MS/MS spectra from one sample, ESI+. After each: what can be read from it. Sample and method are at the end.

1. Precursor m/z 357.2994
ABUNDANT, over 30%: 357.2995 [precursor],339.2870 [C21H39O3+ loss of H2O],265.2527 [C18H33O+ loss of C3H8O3],247.2412 [C18H31+],256.9656,341.0930 | LESS ABUNDANT, 5 to 30%: 283.2603,135.1162 [C10H15+],121.1016 [C9H13+],149.1317 [C11H17+],109.1000 [C8H13+],214.9494,274.9730,184.0765,181.1528,71.0886,133.0981,74.0948
Assignment: C21H41O4+; most likely C21H40O4 as [M+H]+. No structure assigned. Likely class: Glycerolipids. Observed at 181 s.

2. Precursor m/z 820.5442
ABUNDANT, over 30%: 820.5444 [precursor] | LESS ABUNDANT, 5 to 30%: 761.4702 [C41H71NaO9P+ loss of C3H9N],637.4778 | LOW ABUNDANCE, up to 5%: 184.0725
Assignment: C44H80NNaO9P+; most likely C44H80NO9P as [M+Na]+. No structure assigned. Observed at 280 s.

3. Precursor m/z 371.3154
ABUNDANT, over 30%: 129.0540 [C6H9O3+],371.3122 [precursor] | LESS ABUNDANT, 5 to 30%: 147.0646 [C6H11O4+],259.1891 [C14H27O4+],111.0436 [C6H7O2+],241.1779 [C14H25O3+],101.0599 [C5H9O2+],71.0871
Assignment: C22H43O4+; most likely C22H42O4 as [M+H]+. No structure assigned. Likely class: Fatty Acyls. Observed at 253 s.
Ranked candidates for C22H42O4 [M+H]+: 30% Di(2-ethylhexyl) adipate, CCCCC(CC)COC(=O)CCCCC(=O)OCC(CC)CCCC; 12% Dioctyl adipate, CCCCCCCCOC(=O)CCCCC(=O)OCCCCCCCC; 4% bis(6-methylheptyl) hexanedioate, CC(C)CCCCCOC(=O)CCCCC(=O)OCCCCCC(C)C; 54% something else

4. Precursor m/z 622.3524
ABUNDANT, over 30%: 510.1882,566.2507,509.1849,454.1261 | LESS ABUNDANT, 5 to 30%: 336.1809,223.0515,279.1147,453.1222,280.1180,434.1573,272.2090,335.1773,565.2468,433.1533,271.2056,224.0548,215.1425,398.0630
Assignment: No annotation. Observed at 281 s.

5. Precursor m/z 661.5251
ABUNDANT, over 30%: 661.5258 [precursor],184.0722 [C5H15NO4P+] | LESS ABUNDANT, 5 to 30%: 509.1830 | LOW ABUNDANCE, up to 5%: 453.1227,621.3083
Assignment: Level 3: SM 31:1;O2 | C36H73N2O6P | [M+H]+. Only the total of carbons and double bonds is known. Observed at 291 s.

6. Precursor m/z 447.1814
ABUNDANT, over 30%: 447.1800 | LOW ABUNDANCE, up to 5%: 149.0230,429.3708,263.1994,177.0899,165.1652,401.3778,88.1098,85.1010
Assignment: Not annotated. Observed at 238 s.

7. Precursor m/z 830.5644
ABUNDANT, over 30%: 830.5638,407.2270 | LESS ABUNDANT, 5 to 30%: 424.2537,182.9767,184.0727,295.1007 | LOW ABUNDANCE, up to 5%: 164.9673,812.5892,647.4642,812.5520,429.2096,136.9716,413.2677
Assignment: Unknown. Observed at 238 s.

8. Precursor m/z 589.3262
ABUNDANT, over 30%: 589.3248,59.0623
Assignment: Unknown. Observed at 174 s.

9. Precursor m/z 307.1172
ABUNDANT, over 30%: 307.1151 [precursor],133.0642 [C9H9O+] | LESS ABUNDANT, 5 to 30%: 135.0795 [C9H11O+],111.0407,265.1583,105.0718 | LOW ABUNDANCE, up to 5%: 290.2812,157.1005 [C12H13+],107.0843 [C8H11+],83.0503
Assignment: Ion formula C16H19O6+; adduct and structure open. Observed at 129 s.

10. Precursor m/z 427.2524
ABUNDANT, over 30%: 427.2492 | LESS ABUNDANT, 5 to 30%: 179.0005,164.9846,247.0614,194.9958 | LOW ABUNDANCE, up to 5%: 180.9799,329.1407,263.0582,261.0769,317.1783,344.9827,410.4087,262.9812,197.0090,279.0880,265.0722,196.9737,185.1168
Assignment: Unknown. Observed at 274 s.

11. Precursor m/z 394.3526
ABUNDANT, over 30%: 195.1220 [C8H19O5+],377.3249 [C21H45O5+ loss of NH3] | LESS ABUNDANT, 5 to 30%: 394.3518 [precursor],133.0856,89.0601,177.1109
Assignment: C21H48NO5+; most likely C21H44O5 as [M+NH4]+. No structure assigned. Observed at 130 s.
Ranked candidates for C21H44O5 [M+NH4]+: 26% 2-[2-[2-(2-tridecoxyethoxy)ethoxy]ethoxy]ethanol, CCCCCCCCCCCCCOCCOCCOCCOCCO; 3% 2-[2-[2-[2-(11-methyldodecoxy)ethoxy]ethoxy]ethoxy]ethanol, CC(C)CCCCCCCCCCOCCOCCOCCOCCO; 71% something else

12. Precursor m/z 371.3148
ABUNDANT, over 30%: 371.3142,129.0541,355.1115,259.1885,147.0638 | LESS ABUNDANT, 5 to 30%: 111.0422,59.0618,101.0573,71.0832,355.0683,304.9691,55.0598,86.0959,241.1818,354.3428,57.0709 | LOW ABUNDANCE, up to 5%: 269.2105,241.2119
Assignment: Unassigned. Observed at 214 s.

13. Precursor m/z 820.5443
ABUNDANT, over 30%: 820.5447 [precursor] | LESS ABUNDANT, 5 to 30%: 761.4713 [C41H71NaO9P+ loss of C3H9N],637.4783
Assignment: C44H80NNaO9P+; most likely C44H80NO9P as [M+Na]+. No structure assigned. Likely class: Glycerophospholipids. Observed at 301 s.

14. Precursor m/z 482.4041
ABUNDANT, over 30%: 283.1746 [C12H27O7+],482.4019 [precursor] | LESS ABUNDANT, 5 to 30%: 465.3778 [C25H53O7+ loss of NH3],133.0851,89.0602,177.1108 | LOW ABUNDANCE, up to 5%: 104.1070
Assignment: C25H56NO7+; most likely C25H52O7 as [M+NH4]+. No structure assigned. Likely class: Organooxygen compounds. Observed at 123 s.
Ranked candidates for C25H52O7 [M+NH4]+: 22% CCCCCCCCCCCCCOCCOCCOCCOCCOCCOCCO; 10% CCCCCCCCCCCC(C)OCCOCCOCCOCCOCCOCCO (in silico); 68% something else

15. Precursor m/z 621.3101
ABUNDANT, over 30%: 621.3063 [precursor],509.1819 [C25H35O7P2+],565.2440 [C29H43O7P2+ loss of C4H8] | LESS ABUNDANT, 5 to 30%: 453.1205 [C21H27O7P2+],335.1759,271.2049 [C19H27O+],279.1133 [C15H20O3P+],433.1520 [C19H31O7P2+],223.0510 [C11H12O3P+],215.1427 [C15H19O+],397.0592 [C17H19O7P2+] | LOW ABUNDANCE, up to 5%: 377.0905 [C15H23O7P2+],243.1739 [C17H23O+],297.1243 [C15H22O4P+],619.3116,241.1947 [C18H25+],213.1632 [C16H21+],241.0619 [C11H14O4P+]
Assignment: C33H51O7P2+; most likely C33H50O7P2 as [M+H]+. No structure assigned. Observed at 287 s.
Ranked candidates for C33H50O7P2 [M+H]+: 30% CC(C)(C)c1ccc(OP2OCC3(CO2)COP(=O)(Oc2ccc(C(C)(C)C)cc2C(C)(C)C)OC3)c(C(C)(C)C)c1; 4% CC(C)(C)c1ccc(OP2(=O)OCC3(CO2)COP(=O)(c2ccc(C(C)(C)C)cc2C(C)(C)C)OC3)c(C(C)(C)C)c1 (in silico); 66% something else

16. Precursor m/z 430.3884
ABUNDANT, over 30%: 430.3890 [precursor] | LESS ABUNDANT, 5 to 30%: 297.2774 [C19H37O2+],174.1482 [C9H20NO2+] | LOW ABUNDANCE, up to 5%: 156.1371 [C9H18NO+],311.2925 [C20H39O2+],98.0970 [C6H12N+],412.3757 [C25H50NO3+ loss of H2O],116.1081,85.1023,395.3548
Assignment: C25H52NO4+; most likely C25H51NO4 as [M+H]+. No structure assigned. Likely class: Fatty Acyls. Observed at 259 s.
Ranked candidates for C25H51NO4 [M+H]+: 13% CCCCCCCCCCCCCCCC(=O)OC(C)CN(CC(C)O)CC(C)O (in silico); 87% something else

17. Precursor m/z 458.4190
ABUNDANT, over 30%: 458.4193 [precursor] | LESS ABUNDANT, 5 to 30%: 325.3095 [C21H41O2+],174.1482 [C9H20NO2+] | LOW ABUNDANCE, up to 5%: 156.1382 [C9H18NO+],440.4102 [C27H54NO3+ loss of H2O],98.0965 [C6H12N+]
Assignment: C27H56NO4+; most likely C27H55NO4 as [M+H]+. No structure assigned. Likely class: Fatty Acyls. Observed at 310 s.
Ranked candidates for C27H55NO4 [M+H]+: 10% CCCCCCCCCCCCCCCCCC(=O)OC(C)CN(CC(C)O)CC(C)O (in silico); 90% something else

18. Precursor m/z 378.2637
ABUNDANT, over 30%: 100.1117 [C6H14N+],378.2605 [precursor] | LESS ABUNDANT, 5 to 30%: 257.9689,83.0857 [C6H11+],184.0721,214.9514 | LOW ABUNDANCE, up to 5%: 275.9769
Assignment: C22H36NO4+; most likely C22H35NO4 as [M+H]+. No structure assigned. Observed at 254 s.

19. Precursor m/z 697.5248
ABUNDANT, over 30%: 697.5234 [precursor],638.4495 [C34H66NNaO6P+ loss of C3H9N] | LESS ABUNDANT, 5 to 30%: 514.4570
Assignment: [M+Na]+ of SM 32:1;O2, C37H75N2O6P. Observed at 315 s.

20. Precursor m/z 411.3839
ABUNDANT, over 30%: 411.3820 [precursor],109.1010 [C8H13+] | LESS ABUNDANT, 5 to 30%: 393.3703 [C26H49O2+ loss of H2O],127.1118 [C8H15O+],67.0559,267.2658 [C18H35O+] | LOW ABUNDANCE, up to 5%: 81.0704 [C6H9+],100.1114,184.0708
Assignment: Ion formula C26H51O3+; adduct and structure open. Likely class: Fatty Acyls. Observed at 276 s.

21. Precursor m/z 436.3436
ABUNDANT, over 30%: 436.3406 [precursor],391.2816 [C24H39O4+ loss of C2H7N],149.0231 [C8H5O3+] | LESS ABUNDANT, 5 to 30%: 167.0333 [C8H7O4+],279.1603,419.2297,401.3016 [C26H41O3+ loss of H2O + NH3],71.0941,157.1020 | LOW ABUNDANCE, up to 5%: 184.0699
Assignment: C26H46NO4+; most likely C26H42O4 as [M+NH4]+. No structure assigned. Likely class: Benzene and substituted derivatives. Observed at 254 s.

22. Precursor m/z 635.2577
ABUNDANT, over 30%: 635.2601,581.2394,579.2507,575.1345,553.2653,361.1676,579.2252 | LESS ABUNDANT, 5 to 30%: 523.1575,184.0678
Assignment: Unassigned. Observed at 158 s.

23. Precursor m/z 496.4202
ABUNDANT, over 30%: 496.4177 [precursor],283.1744 [C12H27O7+] | LESS ABUNDANT, 5 to 30%: 133.0855,479.3919 [C26H55O7+ loss of NH3],89.0608,177.1110 | LOW ABUNDANCE, up to 5%: 184.0725
Assignment: C26H58NO7+; most likely C26H54O7 as [M+NH4]+. No structure assigned. Likely class: Organooxygen compounds. Observed at 146 s.
Ranked candidates for C26H54O7 [M+NH4]+: 30% 3,6,9,12,15,18-Hexaoxadotriacontan-1-ol, CCCCCCCCCCCCCCOCCOCCOCCOCCOCCOCCO; 7% CCCCCCCCCCCCC(C)OCCOCCOCCOCCOCCOCCO (in silico); 63% something else

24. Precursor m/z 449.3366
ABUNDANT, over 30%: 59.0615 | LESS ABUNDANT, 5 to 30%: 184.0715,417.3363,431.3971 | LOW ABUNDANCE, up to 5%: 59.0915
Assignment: Unknown. Observed at 223 s.

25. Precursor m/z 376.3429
ABUNDANT, over 30%: 341.3039 [C21H41O3+ loss of H2O + NH3],359.3135 [C21H43O4+ loss of NH3] | LESS ABUNDANT, 5 to 30%: 267.2677 [C18H35O+],256.9634,376.3375 [precursor] | LOW ABUNDANCE, up to 5%: 285.2783 [C18H37O2+ loss of C3H9NO2],71.0869
Assignment: C21H46NO4+; most likely C21H42O4 as [M+NH4]+. No structure assigned. Likely class: Glycerolipids. Observed at 223 s.

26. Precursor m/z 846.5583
ABUNDANT, over 30%: 846.5601 [precursor] | LESS ABUNDANT, 5 to 30%: 787.4860 [C43H73NaO9P+ loss of C3H9N],663.4933 | LOW ABUNDANCE, up to 5%: 828.5504 [C46H80NNaO8P+ loss of H2O]
Assignment: [M+Na]+ of PC 38:5;O, C46H82NO9P. Observed at 273 s.

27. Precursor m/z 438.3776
ABUNDANT, over 30%: 239.1485 [C10H23O6+],438.3781 [precursor],421.3519 [C23H49O6+ loss of NH3] | LESS ABUNDANT, 5 to 30%: 133.0855,89.0604,177.1107
Assignment: C23H52NO6+; most likely C23H48O6 as [M+NH4]+. No structure assigned. Observed at 127 s.
Ranked candidates for C23H48O6 [M+NH4]+: 20% 2-[2-[2-[2-(2-tridecoxyethoxy)ethoxy]ethoxy]ethoxy]ethanol, CCCCCCCCCCCCCOCCOCCOCCOCCOCCO; 8% CCCCCCCCCCCC(C)OCCOCCOCCOCCOCCO (in silico); 3% CC(C)CC(C)CCCC(C)CCOCCOCCOCCOCCOCCO; 69% something else

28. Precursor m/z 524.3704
ABUNDANT, over 30%: 524.3695 [precursor],184.0729 [C5H15NO4P+],506.3598 [C26H53NO6P+ loss of H2O] | LESS ABUNDANT, 5 to 30%: 104.1076 [C5H14NO+],341.3049 [C21H41O3+],125.0001 [C2H6O4P+],86.0976,522.6870,258.1097 [C8H21NO6P+] | LOW ABUNDANCE, up to 5%: 447.2852 [C23H44O6P+ loss of C3H11NO],166.0627 [C5H13NO3P+]
Assignment: Level 3: LPC 18:0 | C26H54NO7P | [M+H]+. Branching and the place of the chain on the backbone are not determined. Observed at 147 s.

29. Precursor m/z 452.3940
ABUNDANT, over 30%: 239.1483 [C10H23O6+],452.3933 [precursor],435.3671 [C24H51O6+ loss of NH3] | LESS ABUNDANT, 5 to 30%: 133.0854,89.0600,177.1121
Assignment: C24H54NO6+; most likely C24H50O6 as [M+NH4]+. No structure assigned. Likely class: Organooxygen compounds. Observed at 147 s.
Ranked candidates for C24H50O6 [M+NH4]+: 43% CCCCCCCCCCCCCCOCCOCCOCCOCCOCCO; 5% CCCCCCCCCCCCC(C)OCCOCCOCCOCCOCCO (in silico); 52% something else

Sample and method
Sample origin: Ovis aries
Sample: treatment: gestational BPA; dose: medium; material: plasma
Project: Metabolomics Workbench ST000686 - GNPS - Lipodomics and Gestational bisphenol A (BPA) exposure
